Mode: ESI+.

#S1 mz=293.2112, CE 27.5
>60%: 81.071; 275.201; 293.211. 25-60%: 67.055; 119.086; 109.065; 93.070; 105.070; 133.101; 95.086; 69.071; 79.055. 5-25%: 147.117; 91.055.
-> The ion is C18H29O3+. Class: Fatty Acyls.
Fragment ions: 67.055 C5H7+ | 69.071 C5H9+ | 79.055 C6H7+ | 81.071 C6H9+ | 91.055 C7H7+ | 93.070 C7H9+ | 95.086 C7H11+ | 105.070 C8H9+ | 109.065 C7H9O+ | 119.086 C9H11+ | 133.101 C10H13+ | 147.117 C11H15+ | 275.201 C18H27O2+ | 293.211 C18H29O3+ (precursor)

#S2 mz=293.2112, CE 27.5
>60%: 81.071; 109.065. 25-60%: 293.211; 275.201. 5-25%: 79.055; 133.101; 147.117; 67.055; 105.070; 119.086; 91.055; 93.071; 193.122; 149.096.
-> The ion is C18H29O3+. Class: Fatty Acyls.
Fragment ions: 67.055 C5H7+ | 79.055 C6H7+ | 81.071 C6H9+ | 91.055 C7H7+ | 93.071 C7H9+ | 105.070 C8H9+ | 109.065 C7H9O+ | 119.086 C9H11+ | 133.101 C10H13+ | 147.117 C11H15+ | 149.096 C10H13O+ | 193.122 C12H17O2+ | 275.201 C18H27O2+ | 293.211 C18H29O3+ (precursor)

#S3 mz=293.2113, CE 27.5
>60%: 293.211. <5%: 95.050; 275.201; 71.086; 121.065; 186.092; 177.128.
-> The ion is C18H29O3+.
Fragment ions: 71.086 C5H11+ | 95.050 C6H7O+ | 121.065 C8H9O+ | 177.128 C12H17O+ | 275.201 C18H27O2+ | 293.211 C18H29O3+ (precursor)

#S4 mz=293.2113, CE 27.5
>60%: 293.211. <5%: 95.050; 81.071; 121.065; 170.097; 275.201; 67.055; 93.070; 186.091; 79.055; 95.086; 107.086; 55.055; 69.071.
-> The ion is C18H29O3+.
Chance of each structure for C18H28O3 [M+H]+: FA 18:4+1O, CCC=CCC1C(=O)C=CC1CCCCCCCC(=O)O, p=6% | 8-[5-[(E)-hex-1-enyl]furan-2-yl]octanoic acid, CCCCC=Cc1ccc(CCCCCCCC(=O)O)o1, p=5% | something else, p=89%
Fragment ions: 55.055 C4H7+ | 67.055 C5H7+ | 69.071 C5H9+ | 79.055 C6H7+ | 81.071 C6H9+ | 93.070 C7H9+ | 95.050 C6H7O+ | 95.086 C7H11+ | 107.086 C8H11+ | 121.065 C8H9O+ | 275.201 C18H27O2+ | 293.211 C18H29O3+ (precursor)

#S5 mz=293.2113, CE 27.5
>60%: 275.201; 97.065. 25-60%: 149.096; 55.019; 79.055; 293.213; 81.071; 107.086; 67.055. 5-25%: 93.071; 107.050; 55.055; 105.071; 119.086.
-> The ion is C18H29O3+. Class: Fatty Acyls.
Fragment ions: 55.019 C3H3O+ | 55.055 C4H7+ | 67.055 C5H7+ | 79.055 C6H7+ | 81.071 C6H9+ | 93.071 C7H9+ | 97.065 C6H9O+ | 105.071 C8H9+ | 107.050 C7H7O+ | 107.086 C8H11+ | 119.086 C9H11+ | 149.096 C10H13O+ | 275.201 C18H27O2+ | 293.213 C18H29O3+ (precursor)

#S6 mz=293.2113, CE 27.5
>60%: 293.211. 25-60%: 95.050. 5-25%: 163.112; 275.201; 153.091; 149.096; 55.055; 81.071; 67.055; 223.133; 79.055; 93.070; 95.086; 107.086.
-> The ion is C18H29O3+.
Fragment ions: 55.055 C4H7+ | 67.055 C5H7+ | 79.055 C6H7+ | 81.071 C6H9+ | 93.070 C7H9+ | 95.050 C6H7O+ | 95.086 C7H11+ | 107.086 C8H11+ | 149.096 C10H13O+ | 153.091 C9H13O2+ | 163.112 C11H15O+ | 223.133 C13H19O3+ | 275.201 C18H27O2+ | 293.211 C18H29O3+ (precursor)

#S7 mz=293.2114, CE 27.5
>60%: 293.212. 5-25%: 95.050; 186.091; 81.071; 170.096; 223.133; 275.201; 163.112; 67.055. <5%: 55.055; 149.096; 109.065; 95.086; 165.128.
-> The ion is C18H29O3+. Class: Fatty Acyls.
Fragment ions: 55.055 C4H7+ | 67.055 C5H7+ | 81.071 C6H9+ | 95.050 C6H7O+ | 95.086 C7H11+ | 109.065 C7H9O+ | 149.096 C10H13O+ | 163.112 C11H15O+ | 165.128 C11H17O+ | 223.133 C13H19O3+ | 275.201 C18H27O2+ | 293.212 C18H29O3+ (precursor)

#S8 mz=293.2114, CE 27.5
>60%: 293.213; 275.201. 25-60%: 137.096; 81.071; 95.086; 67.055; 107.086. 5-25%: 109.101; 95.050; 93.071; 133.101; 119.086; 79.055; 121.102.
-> The ion is C18H29O3+. Class: Fatty Acyls.
Fragment ions: 67.055 C5H7+ | 79.055 C6H7+ | 81.071 C6H9+ | 93.071 C7H9+ | 95.050 C6H7O+ | 95.086 C7H11+ | 107.086 C8H11+ | 109.101 C8H13+ | 119.086 C9H11+ | 121.102 C9H13+ | 133.101 C10H13+ | 137.096 C9H13O+ | 275.201 C18H27O2+ | 293.213 C18H29O3+ (precursor)

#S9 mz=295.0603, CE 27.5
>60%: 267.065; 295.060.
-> The ion is C17H11O5+.
Fragment ions: 267.065 C16H11O4+ | 295.060 C17H11O5+ (precursor)

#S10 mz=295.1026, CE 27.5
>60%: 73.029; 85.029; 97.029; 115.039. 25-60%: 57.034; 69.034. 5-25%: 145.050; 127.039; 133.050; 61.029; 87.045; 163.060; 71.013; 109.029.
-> The ion is C11H19O9+.
Fragment ions: 57.034 C3H5O+ | 61.029 C2H5O2+ | 69.034 C4H5O+ | 71.013 C3H3O2+ | 73.029 C3H5O2+ | 85.029 C4H5O2+ | 87.045 C4H7O2+ | 97.029 C5H5O2+ | 109.029 C6H5O2+ | 115.039 C5H7O3+ | 127.039 C6H7O3+ | 133.050 C5H9O4+ | 145.050 C6H9O4+ | 163.060 C6H11O5+

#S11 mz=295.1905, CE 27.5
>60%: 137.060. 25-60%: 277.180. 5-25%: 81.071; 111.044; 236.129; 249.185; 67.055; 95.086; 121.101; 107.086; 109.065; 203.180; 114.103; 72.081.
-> Ion C17H27O4+, likely [M+H]+ of C17H26O4; structure open.
Fragment ions: 67.055 C5H7+ | 81.071 C6H9+ | 95.086 C7H11+ | 107.086 C8H11+ | 109.065 C7H9O+ | 111.044 C6H7O2+ | 121.101 C9H13+ | 137.060 C8H9O2+ | 203.180 C15H23+ | 249.185 C16H25O2+ | 277.180 C17H25O3+

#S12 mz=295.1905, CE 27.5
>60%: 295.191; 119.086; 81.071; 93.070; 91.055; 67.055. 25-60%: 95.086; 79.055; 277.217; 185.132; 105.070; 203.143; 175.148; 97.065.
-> The ion is C17H27O4+.
Fragment ions: 67.055 C5H7+ | 79.055 C6H7+ | 81.071 C6H9+ | 91.055 C7H7+ | 93.070 C7H9+ | 95.086 C7H11+ | 97.065 C6H9O+ | 105.070 C8H9+ | 119.086 C9H11+ | 175.148 C13H19+ | 185.132 C14H17+ | 203.143 C14H19O+ | 295.191 C17H27O4+ (precursor)

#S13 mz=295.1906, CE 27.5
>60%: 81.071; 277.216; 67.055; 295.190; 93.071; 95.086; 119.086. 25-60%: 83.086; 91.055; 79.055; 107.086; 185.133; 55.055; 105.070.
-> The ion is C17H27O4+.
Fragment ions: 55.055 C4H7+ | 67.055 C5H7+ | 79.055 C6H7+ | 81.071 C6H9+ | 83.086 C6H11+ | 91.055 C7H7+ | 93.071 C7H9+ | 95.086 C7H11+ | 105.070 C8H9+ | 107.086 C8H11+ | 119.086 C9H11+ | 185.133 C14H17+ | 295.190 C17H27O4+ (precursor)

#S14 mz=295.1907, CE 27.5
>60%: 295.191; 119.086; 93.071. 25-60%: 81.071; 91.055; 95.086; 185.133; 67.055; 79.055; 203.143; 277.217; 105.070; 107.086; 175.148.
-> The ion is C17H27O4+.
Fragment ions: 67.055 C5H7+ | 79.055 C6H7+ | 81.071 C6H9+ | 91.055 C7H7+ | 93.071 C7H9+ | 95.086 C7H11+ | 105.070 C8H9+ | 107.086 C8H11+ | 119.086 C9H11+ | 175.148 C13H19+ | 185.133 C14H17+ | 203.143 C14H19O+ | 295.191 C17H27O4+ (precursor)

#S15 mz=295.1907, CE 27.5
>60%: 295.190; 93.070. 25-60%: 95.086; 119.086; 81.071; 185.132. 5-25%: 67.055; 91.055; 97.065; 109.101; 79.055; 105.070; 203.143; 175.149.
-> The ion is C17H27O4+.
Fragment ions: 67.055 C5H7+ | 79.055 C6H7+ | 81.071 C6H9+ | 91.055 C7H7+ | 93.070 C7H9+ | 95.086 C7H11+ | 97.065 C6H9O+ | 105.070 C8H9+ | 109.101 C8H13+ | 119.086 C9H11+ | 175.149 C13H19+ | 185.132 C14H17+ | 203.143 C14H19O+ | 295.190 C17H27O4+ (precursor)

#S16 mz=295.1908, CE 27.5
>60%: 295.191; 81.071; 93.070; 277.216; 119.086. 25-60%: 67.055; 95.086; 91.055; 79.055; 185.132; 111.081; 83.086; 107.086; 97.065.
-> The ion is C17H27O4+.
Fragment ions: 67.055 C5H7+ | 79.055 C6H7+ | 81.071 C6H9+ | 83.086 C6H11+ | 91.055 C7H7+ | 93.070 C7H9+ | 95.086 C7H11+ | 97.065 C6H9O+ | 107.086 C8H11+ | 111.081 C7H11O+ | 119.086 C9H11+ | 185.132 C14H17+ | 295.191 C17H27O4+ (precursor)

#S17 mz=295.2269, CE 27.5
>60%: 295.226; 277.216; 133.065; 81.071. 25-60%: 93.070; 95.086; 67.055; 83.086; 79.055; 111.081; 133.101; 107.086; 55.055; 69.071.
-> The ion is C18H31O3+.
Fragment ions: 55.055 C4H7+ | 67.055 C5H7+ | 69.071 C5H9+ | 79.055 C6H7+ | 81.071 C6H9+ | 83.086 C6H11+ | 93.070 C7H9+ | 95.086 C7H11+ | 107.086 C8H11+ | 111.081 C7H11O+ | 133.065 C9H9O+ | 133.101 C10H13+ | 277.216 C18H29O2+ | 295.226 C18H31O3+ (precursor)

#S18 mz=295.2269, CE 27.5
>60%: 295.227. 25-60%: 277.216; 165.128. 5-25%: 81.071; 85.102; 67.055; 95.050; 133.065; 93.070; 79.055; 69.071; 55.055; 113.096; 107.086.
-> Ion C18H31O3+, likely [M+H]+ of C18H30O3; structure open.
Chance of each structure for C18H30O3 [M+H]+: 8-(5-hexylfuran-2-yl)octanoic acid, CCCCCCc1ccc(CCCCCCCC(=O)O)o1, p=23% | something else, p=77%
Fragment ions: 55.055 C4H7+ | 67.055 C5H7+ | 69.071 C5H9+ | 79.055 C6H7+ | 81.071 C6H9+ | 85.102 C6H13+ | 93.070 C7H9+ | 95.050 C6H7O+ | 107.086 C8H11+ | 113.096 C7H13O+ | 133.065 C9H9O+ | 165.128 C11H17O+ | 277.216 C18H29O2+ | 295.227 C18H31O3+ (precursor)

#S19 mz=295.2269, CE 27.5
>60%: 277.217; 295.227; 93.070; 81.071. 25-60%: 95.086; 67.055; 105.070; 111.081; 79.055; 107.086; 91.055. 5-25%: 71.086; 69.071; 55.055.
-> The ion is C18H31O3+.
Fragment ions: 55.055 C4H7+ | 67.055 C5H7+ | 69.071 C5H9+ | 71.086 C5H11+ | 79.055 C6H7+ | 81.071 C6H9+ | 91.055 C7H7+ | 93.070 C7H9+ | 95.086 C7H11+ | 105.070 C8H9+ | 107.086 C8H11+ | 111.081 C7H11O+ | 277.217 C18H29O2+ | 295.227 C18H31O3+ (precursor)

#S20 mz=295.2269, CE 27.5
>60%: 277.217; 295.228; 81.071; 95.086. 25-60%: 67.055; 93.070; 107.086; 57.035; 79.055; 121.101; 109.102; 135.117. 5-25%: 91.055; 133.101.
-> The ion is C18H31O3+.
Fragment ions: 57.035 C3H5O+ | 67.055 C5H7+ | 79.055 C6H7+ | 81.071 C6H9+ | 91.055 C7H7+ | 93.070 C7H9+ | 95.086 C7H11+ | 107.086 C8H11+ | 109.102 C8H13+ | 121.101 C9H13+ | 133.101 C10H13+ | 135.117 C10H15+ | 277.217 C18H29O2+ | 295.228 C18H31O3+ (precursor)

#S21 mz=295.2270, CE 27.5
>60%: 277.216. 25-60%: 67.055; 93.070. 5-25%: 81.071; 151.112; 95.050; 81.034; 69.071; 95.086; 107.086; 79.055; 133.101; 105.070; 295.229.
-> The ion is C18H31O3+.
Fragment ions: 67.055 C5H7+ | 69.071 C5H9+ | 79.055 C6H7+ | 81.034 C5H5O+ | 81.071 C6H9+ | 93.070 C7H9+ | 95.050 C6H7O+ | 95.086 C7H11+ | 105.070 C8H9+ | 107.086 C8H11+ | 133.101 C10H13+ | 151.112 C10H15O+ | 277.216 C18H29O2+ | 295.229 C18H31O3+ (precursor)

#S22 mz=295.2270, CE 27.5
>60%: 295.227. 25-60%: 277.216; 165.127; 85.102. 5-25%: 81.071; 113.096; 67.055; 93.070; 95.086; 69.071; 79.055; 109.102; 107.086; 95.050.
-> Ion C18H31O3+, likely [M+H]+ of C18H30O3; structure open.
Chance of each structure for C18H30O3 [M+H]+: 8-(5-hexylfuran-2-yl)octanoic acid, CCCCCCc1ccc(CCCCCCCC(=O)O)o1, p=23% | something else, p=77%
Fragment ions: 67.055 C5H7+ | 69.071 C5H9+ | 79.055 C6H7+ | 81.071 C6H9+ | 85.102 C6H13+ | 93.070 C7H9+ | 95.050 C6H7O+ | 95.086 C7H11+ | 107.086 C8H11+ | 109.102 C8H13+ | 113.096 C7H13O+ | 165.127 C11H17O+ | 277.216 C18H29O2+ | 295.227 C18H31O3+ (precursor)

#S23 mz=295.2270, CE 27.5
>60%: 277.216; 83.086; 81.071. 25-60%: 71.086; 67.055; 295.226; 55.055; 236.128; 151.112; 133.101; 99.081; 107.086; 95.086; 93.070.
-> The ion is C18H31O3+.
Fragment ions: 55.055 C4H7+ | 67.055 C5H7+ | 71.086 C5H11+ | 81.071 C6H9+ | 83.086 C6H11+ | 93.070 C7H9+ | 95.086 C7H11+ | 99.081 C6H11O+ | 107.086 C8H11+ | 133.101 C10H13+ | 151.112 C10H15O+ | 277.216 C18H29O2+ | 295.226 C18H31O3+ (precursor)

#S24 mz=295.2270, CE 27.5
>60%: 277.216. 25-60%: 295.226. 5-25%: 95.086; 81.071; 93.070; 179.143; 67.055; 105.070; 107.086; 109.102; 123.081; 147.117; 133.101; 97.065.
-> The ion is C18H31O3+.
Fragment ions: 67.055 C5H7+ | 81.071 C6H9+ | 93.070 C7H9+ | 95.086 C7H11+ | 97.065 C6H9O+ | 105.070 C8H9+ | 107.086 C8H11+ | 109.102 C8H13+ | 123.081 C8H11O+ | 133.101 C10H13+ | 147.117 C11H15+ | 179.143 C12H19O+ | 277.216 C18H29O2+ | 295.226 C18H31O3+ (precursor)

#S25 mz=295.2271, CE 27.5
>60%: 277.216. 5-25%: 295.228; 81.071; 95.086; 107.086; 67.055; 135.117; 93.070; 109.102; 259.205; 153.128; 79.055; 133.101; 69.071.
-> The ion is C18H31O3+.
Fragment ions: 67.055 C5H7+ | 69.071 C5H9+ | 79.055 C6H7+ | 81.071 C6H9+ | 93.070 C7H9+ | 95.086 C7H11+ | 107.086 C8H11+ | 109.102 C8H13+ | 133.101 C10H13+ | 135.117 C10H15+ | 153.128 C10H17O+ | 277.216 C18H29O2+ | 295.228 C18H31O3+ (precursor)

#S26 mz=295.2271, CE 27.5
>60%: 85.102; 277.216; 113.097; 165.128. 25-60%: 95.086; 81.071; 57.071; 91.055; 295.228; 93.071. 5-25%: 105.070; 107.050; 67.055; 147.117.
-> The ion is C18H31O3+.
Chance of each structure for C18H30O3 [M+H]+: 8-(5-hexylfuran-2-yl)octanoic acid, CCCCCCc1ccc(CCCCCCCC(=O)O)o1, p=23% | something else, p=77%
Fragment ions: 57.071 C4H9+ | 67.055 C5H7+ | 81.071 C6H9+ | 85.102 C6H13+ | 91.055 C7H7+ | 93.071 C7H9+ | 95.086 C7H11+ | 105.070 C8H9+ | 107.050 C7H7O+ | 113.097 C7H13O+ | 147.117 C11H15+ | 165.128 C11H17O+ | 277.216 C18H29O2+ | 295.228 C18H31O3+ (precursor)

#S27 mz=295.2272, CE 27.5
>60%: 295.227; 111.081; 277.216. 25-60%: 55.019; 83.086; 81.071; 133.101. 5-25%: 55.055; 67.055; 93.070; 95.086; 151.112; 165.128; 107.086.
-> The ion is C18H31O3+.
Fragment ions: 55.019 C3H3O+ | 55.055 C4H7+ | 67.055 C5H7+ | 81.071 C6H9+ | 83.086 C6H11+ | 93.070 C7H9+ | 95.086 C7H11+ | 107.086 C8H11+ | 111.081 C7H11O+ | 133.101 C10H13+ | 151.112 C10H15O+ | 165.128 C11H17O+ | 277.216 C18H29O2+ | 295.227 C18H31O3+ (precursor)

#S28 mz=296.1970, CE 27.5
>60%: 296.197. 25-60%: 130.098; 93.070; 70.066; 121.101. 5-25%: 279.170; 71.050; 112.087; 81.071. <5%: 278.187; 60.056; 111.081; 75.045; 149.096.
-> The ion is C15H26N3O3+.
Fragment ions: 70.066 C4H8N+ | 71.050 C4H7O+ | 75.045 C3H7O2+ | 81.071 C6H9+ | 93.070 C7H9+ | 111.081 C7H11O+ | 112.087 C5H10N3+ | 121.101 C9H13+ | 130.098 C5H12N3O+ | 149.096 C10H13O+ | 278.187 C15H24N3O2+ | 279.170 C15H23N2O3+ | 296.197 C15H26N3O3+ (precursor)

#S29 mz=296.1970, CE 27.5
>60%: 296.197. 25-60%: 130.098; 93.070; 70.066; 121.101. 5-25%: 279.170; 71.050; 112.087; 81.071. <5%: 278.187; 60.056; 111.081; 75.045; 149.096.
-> The ion is C15H26N3O3+.
Fragment ions: 70.066 C4H8N+ | 71.050 C4H7O+ | 75.045 C3H7O2+ | 81.071 C6H9+ | 93.070 C7H9+ | 111.081 C7H11O+ | 112.087 C5H10N3+ | 121.101 C9H13+ | 130.098 C5H12N3O+ | 149.096 C10H13O+ | 278.187 C15H24N3O2+ | 279.170 C15H23N2O3+ | 296.197 C15H26N3O3+ (precursor)

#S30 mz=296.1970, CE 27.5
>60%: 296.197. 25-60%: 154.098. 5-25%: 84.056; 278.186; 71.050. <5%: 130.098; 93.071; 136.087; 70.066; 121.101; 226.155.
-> The ion is C15H26N3O3+.
Fragment ions: 70.066 C4H8N+ | 71.050 C4H7O+ | 84.056 C3H6N3+ | 93.071 C7H9+ | 121.101 C9H13+ | 130.098 C5H12N3O+ | 136.087 C7H10N3+ | 154.098 C7H12N3O+ | 226.155 C11H20N3O2+ | 278.186 C15H24N3O2+ | 296.197 C15H26N3O3+ (precursor)

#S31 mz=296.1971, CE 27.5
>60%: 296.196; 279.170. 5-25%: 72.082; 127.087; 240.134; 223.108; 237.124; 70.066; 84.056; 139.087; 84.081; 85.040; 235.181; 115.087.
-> Ion C15H26N3O3+, likely [M+H]+ of C15H25N3O3; structure open.
Fragment ions: 70.066 C4H8N+ | 72.082 C4H10N+ | 84.056 C3H6N3+ | 84.081 C5H10N+ | 85.040 C3H5N2O+ | 115.087 C5H11N2O+ | 127.087 C6H11N2O+ | 139.087 C7H11N2O+ | 223.108 C11H15N2O3+ | 235.181 C14H23N2O+ | 237.124 C12H17N2O3+ | 240.134 C11H18N3O3+ | 279.170 C15H23N2O3+ | 296.196 C15H26N3O3+ (precursor)

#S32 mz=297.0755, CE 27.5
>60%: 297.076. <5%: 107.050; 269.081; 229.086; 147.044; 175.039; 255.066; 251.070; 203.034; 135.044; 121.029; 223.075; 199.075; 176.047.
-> The ion is C17H13O5+.
Fragment ions: 107.050 C7H7O+ | 121.029 C7H5O2+ | 135.044 C8H7O2+ | 147.044 C9H7O2+ | 175.039 C10H7O3+ | 176.047 C10H8O3+• | 199.075 C13H11O2+ | 203.034 C11H7O4+ | 223.075 C15H11O2+ | 251.070 C16H11O3+ | 255.066 C15H11O4+ | 269.081 C16H13O4+ | 297.076 C17H13O5+ (precursor)

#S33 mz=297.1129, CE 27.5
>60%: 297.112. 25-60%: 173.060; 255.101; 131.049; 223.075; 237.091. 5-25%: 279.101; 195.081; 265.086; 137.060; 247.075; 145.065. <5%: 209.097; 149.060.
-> The ion is C18H17O4+.
Fragment ions: 131.049 C9H7O+ | 137.060 C8H9O2+ | 145.065 C10H9O+ | 149.060 C9H9O2+ | 173.060 C11H9O2+ | 195.081 C14H11O+ | 209.097 C15H13O+ | 223.075 C15H11O2+ | 237.091 C16H13O2+ | 247.075 C17H11O2+ | 255.101 C16H15O3+ | 265.086 C17H13O3+ | 279.101 C18H15O3+ | 297.112 C18H17O4+ (precursor)

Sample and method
Organism listed for the study: Selaginella moellendorffii
Acquired on: Q Exactive
Study: Reference metabolome of Selaginella moellendorffii, several tissues, redundant spectra removed
